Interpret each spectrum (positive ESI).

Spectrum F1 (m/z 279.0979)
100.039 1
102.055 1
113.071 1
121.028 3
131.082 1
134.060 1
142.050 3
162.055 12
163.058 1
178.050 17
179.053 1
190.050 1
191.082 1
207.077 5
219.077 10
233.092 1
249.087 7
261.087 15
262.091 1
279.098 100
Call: Likely formula C13H14N2O5 ([M+H]+, ion C13H15N2O5+). RT = 3.6 min.
Annotated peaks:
- 102.055 C4H8NO2+ (loss of C9H7NO3)
- 113.071 C5H9N2O+ (loss of C8H6O4)
- 121.028 C7H5O2+ (loss of C6H10N2O3)
- 131.082 C5H11N2O2+ (loss of C8H4O3)
- 134.060 C8H8NO+ (loss of C5H7NO4)
- 142.050 C6H8NO3+ (loss of C7H7NO2)
- 162.055 C9H8NO2+ (loss of C4H7NO3)
- 178.050 C9H8NO3+ (loss of C4H7NO2)
- 190.050 C10H8NO3+ (loss of C3H7NO2)
- 191.082 C10H11N2O2+ (loss of C3H4O3)
- 207.077 C10H11N2O3+ (loss of C3H4O2)
- 219.077 C11H11N2O3+ (loss of C2H4O2)
- 249.087 C12H13N2O4+ (loss of CH2O)
- 261.087 C13H13N2O4+ (loss of H2O)
- 279.098 precursor

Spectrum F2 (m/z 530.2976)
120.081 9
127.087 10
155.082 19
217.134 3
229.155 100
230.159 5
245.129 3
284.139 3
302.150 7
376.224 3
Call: Likely formula C27H39N5O6 ([M+H]+, ion C27H40N5O6+). Likely class: Polypeptides. RT = 3.6 min.
Structure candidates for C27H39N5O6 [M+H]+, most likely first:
- 0.49 CCC(C)C(NC(=O)C1CCCN1C(=O)C(Cc1ccccc1)NC(=O)C1CCCN1C(=O)CN)C(=O)O
- 0.21 CC(C)CC(NC(=O)C1CCCN1C(=O)C(Cc1ccccc1)NC(=O)C1CCCN1C(=O)CN)C(=O)O
- 0.30 something else
Annotated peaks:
- 120.081 C8H10N+
- 127.087 C6H11N2O+
- 155.082 C7H11N2O2+
- 229.155 C11H21N2O3+
- 302.150 C16H20N3O3+

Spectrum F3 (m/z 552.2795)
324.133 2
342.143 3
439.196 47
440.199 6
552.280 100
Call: Likely formula C27H39N5O6 ([M+Na]+, ion C27H39N5NaO6+). Likely class: Polypeptides. RT = 3.4 min.
Structure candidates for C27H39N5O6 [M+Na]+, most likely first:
- 0.48 CCC(C)C(NC(=O)C1CCCN1C(=O)C(Cc1ccccc1)NC(=O)C1CCCN1C(=O)CN)C(=O)O
- 0.11 CC(C)CC(NC(=O)C1CCCN1C(=O)C(Cc1ccccc1)NC(=O)C1CCCN1C(=O)CN)C(=O)O
- 0.41 something else

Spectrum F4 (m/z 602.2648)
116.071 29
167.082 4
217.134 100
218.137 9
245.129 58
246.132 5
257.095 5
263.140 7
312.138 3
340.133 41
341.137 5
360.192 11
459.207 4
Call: Likely formula C29H39N5O7S ([M+H]+, ion C29H40N5O7S+). RT = 3.8 min.
Structure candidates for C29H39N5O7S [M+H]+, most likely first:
- 0.22 CSCCC(NC(=O)C1CCC(=O)N1)C(=O)N1CCCC1C(=O)NC(Cc1ccccc1)C(=O)N1CCCC1C(=O)O (in silico)
- 0.78 something else
Annotated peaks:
- 116.071 C5H10NO2+
- 217.134 C13H17N2O+
- 245.129 C14H17N2O2+
- 263.140 C14H19N2O3+
- 340.133 C15H22N3O4S+
- 459.207 C23H31N4O4S+ (loss of C6H9NO3)

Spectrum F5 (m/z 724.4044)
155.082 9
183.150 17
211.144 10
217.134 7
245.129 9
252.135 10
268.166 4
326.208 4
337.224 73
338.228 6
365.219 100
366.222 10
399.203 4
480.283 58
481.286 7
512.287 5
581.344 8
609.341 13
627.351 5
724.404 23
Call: Likely formula C37H53N7O8 ([M+H]+, ion C37H54N7O8+). Likely class: Polypeptides. RT = 3.6 min.
Structure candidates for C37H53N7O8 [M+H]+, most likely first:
- 0.15 CCC(C)C(NC(=O)C1CCCN1C(=O)CNC(=O)C1CCCN1C(=O)C(Cc1ccccc1)NC(=O)C1CCCN1)C(=O)N1CCCC1C(=O)O (in silico)
- 0.03 CC(C)CC(NC(=O)C1CCCN1C(=O)CNC(=O)C1CCCN1C(=O)C(Cc1ccccc1)NC(=O)C1CCCN1)C(=O)N1CCCC1C(=O)O (in silico)
- 0.82 something else
Annotated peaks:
- 155.082 C7H11N2O2+
- 183.150 C10H19N2O+
- 211.144 C11H19N2O2+
- 217.134 C13H17N2O+
- 245.129 C14H17N2O2+
- 252.135 C12H18N3O3+
- 480.283 C23H38N5O6+
- 512.287 C27H38N5O5+
- 627.351 C32H47N6O7+ (loss of C5H7NO)
- 724.404 precursor

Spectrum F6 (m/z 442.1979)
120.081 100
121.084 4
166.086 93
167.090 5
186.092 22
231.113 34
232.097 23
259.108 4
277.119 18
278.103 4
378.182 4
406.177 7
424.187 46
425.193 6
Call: Likely formula C23H27N3O6 ([M+H]+, ion C23H28N3O6+). Likely class: Carboxylic acids and derivatives. RT = 3.4 min.
Structure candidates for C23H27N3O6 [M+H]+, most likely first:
- 0.09 NC(CCC(=O)NC(Cc1ccccc1)C(=O)NC(Cc1ccccc1)C(=O)O)C(=O)O (in silico)
- 0.08 NC(CCC(=O)NC(Cc1ccccc1)C(=O)O)C(=O)NC(Cc1ccccc1)C(=O)O (in silico)
- 0.04 Glu-Phe-Phe, NC(CCC(=O)O)C(=O)NC(Cc1ccccc1)C(=O)NC(Cc1ccccc1)C(=O)O
- 0.79 something else
Annotated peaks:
- 120.081 C8H10N+
- 166.086 C9H12NO2+
- 186.092 C12H12NO+
- 231.113 C13H15N2O2+
- 232.097 C13H14NO3+
- 277.119 C14H17N2O4+ (loss of C9H11NO2)
- 278.103 C14H16NO5+ (loss of C9H12N2O)
- 378.182 C22H24N3O3+ (loss of CH2O2 + H2O)
- 406.177 C23H24N3O4+ (loss of 2 H2O)
- 424.187 C23H26N3O5+ (loss of H2O)

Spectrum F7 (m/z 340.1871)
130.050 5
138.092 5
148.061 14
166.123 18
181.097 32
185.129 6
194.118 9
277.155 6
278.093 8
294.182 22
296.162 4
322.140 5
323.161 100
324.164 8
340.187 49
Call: Ion formula C16H26N3O5+; adduct and structure open. RT = 3.4 min.
Annotated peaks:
- 130.050 C5H8NO3+
- 138.092 C8H12NO+
- 148.061 C5H10NO4+ (loss of C11H16N2O)
- 166.123 C10H16NO+ (loss of C6H10N2O4)
- 181.097 C9H13N2O2+ (loss of C7H13NO3)
- 185.129 C9H17N2O2+ (loss of C7H9NO3)
- 194.118 C11H16NO2+ (loss of C5H10N2O3)
- 277.155 C15H21N2O3+ (loss of CH5NO2)
- 294.182 C15H24N3O3+ (loss of CH2O2)
- 323.161 C16H23N2O5+ (loss of NH3)
- 340.187 precursor

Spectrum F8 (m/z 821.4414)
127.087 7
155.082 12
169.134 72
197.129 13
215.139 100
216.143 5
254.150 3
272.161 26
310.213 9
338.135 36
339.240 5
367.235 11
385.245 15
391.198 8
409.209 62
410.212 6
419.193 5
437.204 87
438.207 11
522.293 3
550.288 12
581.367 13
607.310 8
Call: Likely formula C38H60N8O12 ([M+H]+, ion C38H61N8O12+). Likely class: Polypeptides. RT = 3.5 min.
Structure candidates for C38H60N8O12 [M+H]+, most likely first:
- 0.20 CC(C)CC(NC(=O)C(NC(=O)C1CCCN1C(=O)C(CCC(=O)O)NC(=O)C1CCC(=O)N1)C(C)C)C(=O)NCC(=O)N1CCCC1C(=O)NC(C(=O)O)C(C)C (in silico)
- 0.80 something else
Annotated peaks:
- 127.087 C6H11N2O+
- 155.082 C7H11N2O2+
- 169.134 C9H17N2O+
- 197.129 C10H17N2O2+
- 215.139 C10H19N2O3+
- 310.213 C16H28N3O3+

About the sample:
Organism or sample type: Streptomyces sp.
Instrument: Q Exactive
Material: culture extract
Medium: ISP-2 agar
Method: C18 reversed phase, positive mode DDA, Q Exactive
Extract: methanol
Time: 14 days
Title: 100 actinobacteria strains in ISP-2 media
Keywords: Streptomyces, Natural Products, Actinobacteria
